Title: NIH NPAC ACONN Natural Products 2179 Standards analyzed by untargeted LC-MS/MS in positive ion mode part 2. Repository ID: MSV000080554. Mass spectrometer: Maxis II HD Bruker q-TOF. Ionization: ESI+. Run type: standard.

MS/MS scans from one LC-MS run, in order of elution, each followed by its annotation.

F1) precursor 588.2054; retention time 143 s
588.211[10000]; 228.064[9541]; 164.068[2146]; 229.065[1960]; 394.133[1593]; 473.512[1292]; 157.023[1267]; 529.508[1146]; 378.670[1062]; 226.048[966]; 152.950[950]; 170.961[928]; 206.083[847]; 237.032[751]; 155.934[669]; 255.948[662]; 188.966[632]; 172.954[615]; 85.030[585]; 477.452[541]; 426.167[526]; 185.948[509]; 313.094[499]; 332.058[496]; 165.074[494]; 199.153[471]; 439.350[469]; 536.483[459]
Ipecoside, C=CC1C(OC2OC(CO)C(O)C(O)C2O)OC=C(C(=O)OC)C1CC1c2cc(O)c(O)cc2CCN1C(C)=O or a close isomer (C27H35NO12, [M+Na]+). (p = 1.00).
Possible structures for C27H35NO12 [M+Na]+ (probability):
Ipecoside, C=CC1C(OC2OC(CO)C(O)C(O)C2O)OC=C(C(=O)OC)C1CC1c2cc(O)c(O)cc2CCN1C(C)=O, p=100%
none of these, p=0%

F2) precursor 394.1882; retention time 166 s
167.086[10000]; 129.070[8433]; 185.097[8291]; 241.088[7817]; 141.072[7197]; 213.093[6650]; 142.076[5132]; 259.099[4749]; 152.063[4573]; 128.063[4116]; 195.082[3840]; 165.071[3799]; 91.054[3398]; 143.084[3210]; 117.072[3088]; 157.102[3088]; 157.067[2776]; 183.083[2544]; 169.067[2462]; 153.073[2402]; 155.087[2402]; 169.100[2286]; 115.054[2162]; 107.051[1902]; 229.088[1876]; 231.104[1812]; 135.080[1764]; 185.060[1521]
Composition C20H28NO7+; not identified further. Likely class: Prenol lipids. (p = 0.98)

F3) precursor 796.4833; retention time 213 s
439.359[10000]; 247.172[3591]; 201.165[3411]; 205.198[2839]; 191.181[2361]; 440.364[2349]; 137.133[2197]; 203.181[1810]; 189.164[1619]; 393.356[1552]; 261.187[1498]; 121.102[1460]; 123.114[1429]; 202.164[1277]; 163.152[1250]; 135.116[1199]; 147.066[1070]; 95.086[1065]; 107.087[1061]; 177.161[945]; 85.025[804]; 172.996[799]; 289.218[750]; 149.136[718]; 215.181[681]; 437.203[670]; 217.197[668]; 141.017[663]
C42H70NO13+; most likely C42H66O13 as [M+NH4]+. No structure assigned. (p = 0.94).
Possible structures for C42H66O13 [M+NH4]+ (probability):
CC1OC(OC2C(OC3CCC4(C)C(CCC5(C)C4CC=C4C6CC(C)(C)CCC6(C(=O)O)CCC45C)C3(C)C)OC(C(=O)O)C(O)C2O)C(O)C(O)C1O (in silico), p=8%
CC1OC(OC2C(O)C(OC3CCC4(C)C(CCC5(C)C4CC=C4C6CC(C)(C)CCC6(C(=O)O)CCC45C)C3(C)C)OC(C(=O)O)C2O)C(O)C(O)C1O, p=6%
CC1OC(OC2C(C(=O)O)OC(OC3CCC4(C)C(CCC5(C)C4CC=C4C6CC(C)(C)CCC6(C(=O)O)CCC45C)C3(C)C)C(O)C2O)C(O)C(O)C1O, p=3%
none of these, p=83%

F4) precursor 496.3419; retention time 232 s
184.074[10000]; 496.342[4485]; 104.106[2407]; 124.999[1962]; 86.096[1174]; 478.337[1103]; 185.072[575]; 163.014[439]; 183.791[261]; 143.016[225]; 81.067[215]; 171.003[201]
Composition C24H51NO7P+; not identified further. (p = 0.99)

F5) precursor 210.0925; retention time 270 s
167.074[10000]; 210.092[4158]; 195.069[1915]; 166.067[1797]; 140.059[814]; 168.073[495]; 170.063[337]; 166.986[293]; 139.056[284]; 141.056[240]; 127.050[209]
C14H12NO+; most likely C14H11NO as [M+H]+. No structure assigned. (p = 0.92)

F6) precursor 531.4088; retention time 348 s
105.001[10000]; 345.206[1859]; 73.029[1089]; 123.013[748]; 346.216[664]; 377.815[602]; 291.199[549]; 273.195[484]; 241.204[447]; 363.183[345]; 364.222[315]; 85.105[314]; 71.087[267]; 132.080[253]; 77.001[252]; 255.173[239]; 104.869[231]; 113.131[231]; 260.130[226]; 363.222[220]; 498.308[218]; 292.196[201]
C30H59O5S+; most likely C30H58O5S as [M+H]+. No structure assigned. (p = 0.95).
Possible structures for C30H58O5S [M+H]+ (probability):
Didodecyl 3,3'-sulphinylbispropionate, CCCCCCCCCCCCOC(=O)CC[S+]([O-])CCC(=O)OCCCCCCCCCCCC, p=30%
CCCCCCCCCCCCOC(=O)CCSCCC(=O)OCCCCCCC(O)CCCCC, p=4%
CCCCCCCCCCCCOC(=O)CCSCC(O)C(=O)OCCCCCCCCCCCC, p=3%
CCCCCCCCCCCCOC(=O)CCSCCC(=O)OCCCCCCCCCCCCO (in silico), p=3%
none of these, p=60%
